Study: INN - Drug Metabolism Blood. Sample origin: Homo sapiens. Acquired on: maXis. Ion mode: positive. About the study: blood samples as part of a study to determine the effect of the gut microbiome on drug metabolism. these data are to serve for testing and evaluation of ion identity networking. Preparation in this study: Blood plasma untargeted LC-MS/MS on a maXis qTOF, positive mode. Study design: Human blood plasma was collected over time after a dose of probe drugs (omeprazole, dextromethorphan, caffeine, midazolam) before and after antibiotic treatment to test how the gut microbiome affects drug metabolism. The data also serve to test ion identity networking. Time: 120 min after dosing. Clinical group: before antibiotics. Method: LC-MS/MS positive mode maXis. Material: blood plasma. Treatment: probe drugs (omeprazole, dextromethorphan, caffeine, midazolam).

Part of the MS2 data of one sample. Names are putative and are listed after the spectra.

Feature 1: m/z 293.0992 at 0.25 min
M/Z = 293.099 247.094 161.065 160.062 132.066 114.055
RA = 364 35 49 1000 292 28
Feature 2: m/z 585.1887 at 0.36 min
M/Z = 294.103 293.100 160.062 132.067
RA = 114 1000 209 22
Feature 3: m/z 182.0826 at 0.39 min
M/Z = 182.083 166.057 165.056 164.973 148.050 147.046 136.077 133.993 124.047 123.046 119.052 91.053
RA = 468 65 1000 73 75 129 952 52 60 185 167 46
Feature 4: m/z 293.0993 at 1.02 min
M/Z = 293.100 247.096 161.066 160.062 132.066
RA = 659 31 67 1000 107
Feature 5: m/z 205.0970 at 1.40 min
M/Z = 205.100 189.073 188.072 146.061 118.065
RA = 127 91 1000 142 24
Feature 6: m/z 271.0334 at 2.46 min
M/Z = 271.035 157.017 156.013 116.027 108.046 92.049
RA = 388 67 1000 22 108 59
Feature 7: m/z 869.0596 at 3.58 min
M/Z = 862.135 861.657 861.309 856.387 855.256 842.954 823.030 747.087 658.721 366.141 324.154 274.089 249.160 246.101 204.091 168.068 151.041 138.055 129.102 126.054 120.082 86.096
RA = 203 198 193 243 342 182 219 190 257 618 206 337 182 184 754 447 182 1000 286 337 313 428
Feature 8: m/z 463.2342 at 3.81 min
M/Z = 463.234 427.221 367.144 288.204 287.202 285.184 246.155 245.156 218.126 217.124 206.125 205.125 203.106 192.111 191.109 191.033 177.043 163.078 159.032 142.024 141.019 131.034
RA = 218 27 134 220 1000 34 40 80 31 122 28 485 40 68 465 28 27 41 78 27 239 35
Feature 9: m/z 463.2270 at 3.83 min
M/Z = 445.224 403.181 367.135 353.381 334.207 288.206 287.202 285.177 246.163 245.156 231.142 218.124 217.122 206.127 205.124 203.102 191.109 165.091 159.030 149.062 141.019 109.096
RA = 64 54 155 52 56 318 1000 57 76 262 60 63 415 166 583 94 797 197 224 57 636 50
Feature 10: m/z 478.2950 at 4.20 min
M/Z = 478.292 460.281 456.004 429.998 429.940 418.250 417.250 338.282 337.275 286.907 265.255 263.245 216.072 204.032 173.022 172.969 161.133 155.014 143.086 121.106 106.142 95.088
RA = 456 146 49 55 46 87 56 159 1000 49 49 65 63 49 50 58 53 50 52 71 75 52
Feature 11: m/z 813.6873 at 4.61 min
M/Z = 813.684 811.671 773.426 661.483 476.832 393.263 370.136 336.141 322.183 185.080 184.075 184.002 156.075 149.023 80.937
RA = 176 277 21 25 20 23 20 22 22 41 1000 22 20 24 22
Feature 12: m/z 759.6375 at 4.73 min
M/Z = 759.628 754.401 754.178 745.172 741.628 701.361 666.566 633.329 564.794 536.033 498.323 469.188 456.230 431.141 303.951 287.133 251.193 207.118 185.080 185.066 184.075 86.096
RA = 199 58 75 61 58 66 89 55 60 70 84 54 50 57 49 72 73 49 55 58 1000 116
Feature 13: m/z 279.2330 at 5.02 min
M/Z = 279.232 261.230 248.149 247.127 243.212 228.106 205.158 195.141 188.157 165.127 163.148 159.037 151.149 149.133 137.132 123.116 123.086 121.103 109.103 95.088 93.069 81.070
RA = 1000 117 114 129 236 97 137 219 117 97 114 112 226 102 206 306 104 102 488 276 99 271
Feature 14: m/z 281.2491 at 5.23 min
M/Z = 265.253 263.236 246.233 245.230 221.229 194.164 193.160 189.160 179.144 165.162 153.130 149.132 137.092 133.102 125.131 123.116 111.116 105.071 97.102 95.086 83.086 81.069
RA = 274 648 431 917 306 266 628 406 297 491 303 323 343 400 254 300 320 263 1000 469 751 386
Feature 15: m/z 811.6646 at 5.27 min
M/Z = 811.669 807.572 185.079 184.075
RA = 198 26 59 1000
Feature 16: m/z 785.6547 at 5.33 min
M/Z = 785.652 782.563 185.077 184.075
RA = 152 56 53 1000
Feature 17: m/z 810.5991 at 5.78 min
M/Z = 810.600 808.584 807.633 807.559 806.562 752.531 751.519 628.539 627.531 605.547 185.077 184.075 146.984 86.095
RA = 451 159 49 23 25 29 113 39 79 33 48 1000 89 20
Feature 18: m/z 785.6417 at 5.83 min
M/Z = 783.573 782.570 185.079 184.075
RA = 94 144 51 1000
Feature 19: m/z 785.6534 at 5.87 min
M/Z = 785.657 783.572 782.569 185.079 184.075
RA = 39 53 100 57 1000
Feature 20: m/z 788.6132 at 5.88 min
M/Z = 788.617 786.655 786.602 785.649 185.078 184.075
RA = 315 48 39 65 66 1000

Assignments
1 (293.0992): EDTA, C10H16N2O8, [M+H]+, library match (level 2). SMILES O=C(O)CN(CCN(CC(=O)O)CC(=O)O)CC(=O)O
2 (585.1887): Composition C20H33N4O16+; not identified further. Likely class: Carboxylic acids and derivatives.
3 (182.0826): [M+H]+ of Tyrosine (C9H11NO3); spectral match. NC(Cc1ccc(O)cc1)C(=O)O
4 (293.0993): Best structure, with high confidence: EDTA, O=C(O)CN(CCN(CC(=O)O)CC(=O)O)CC(=O)O (C10H16N2O8, [M+H]+). Likely class: Carboxylic acids and derivatives. (p = 0.93).
Ranked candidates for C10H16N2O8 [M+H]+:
  EDTA, O=C(O)CN(CCN(CC(=O)O)CC(=O)O)CC(=O)O 0.93
  something else 0.07
5 (205.0970): C11H12N2O2, seen as [M+H]+. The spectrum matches Tryptophan, NC(Cc1c[nH]c2ccccc12)C(=O)O (MSI level 2).
6 (271.0334): Putatively sulfamethizole (C9H10N4O2S2, [M+H]+): Cc1nnc(NS(=O)(=O)c2ccc(N)cc2)s1. (Benzenoids / Benzene and substituted derivatives)
7 (869.0596): No confident match or formula.
8 (463.2342): Composition C25H35O8+; not identified further.
9 (463.2270): Composition C25H35O8+; not identified further.
10 (478.2950): Fragments are those of a lysophosphatidylethanolamine. Mass fits LPE 18:2, C23H44NO7P, as [M+H]+.
11 (813.6873): Fragments are those of a sphingomyelin. Mass fits SM 42:2;O2, C47H93N2O6P, as [M+H]+. Sum composition; the individual chains are not resolved.
12 (759.6375): Fragments are those of a sphingomyelin. Mass fits SM 38:1;O2, C43H87N2O6P, as [M+H]+.
13 (279.2330): Composition C18H31O2+; not identified further.
14 (281.2491): Composition C18H33O2+; not identified further. Likely class: Fatty Acyls. (p = 1.00)
15 (811.6646): Fragments are those of a sphingomyelin. Mass fits SM 42:3;O2, C47H91N2O6P, as [M+H]+. Only the total of carbons and double bonds is known.
16 (785.6547): Fragments are those of a sphingomyelin. Mass fits SM 40:2;O2, C45H89N2O6P, as [M+H]+.
17 (810.5991): Composition C44H86NNaO8P+; not identified further. Likely class: Glycerophospholipids. (p = 0.95)
18 (785.6417): No confident match or formula.
19 (785.6534): [M+H]+ of SM 40:2;O2, C45H89N2O6P (rule-based lipid annotation).
20 (788.6132): Fragments are those of a phosphatidylcholine. Mass fits PC 36:1, C44H86NO8P, as [M+H]+.
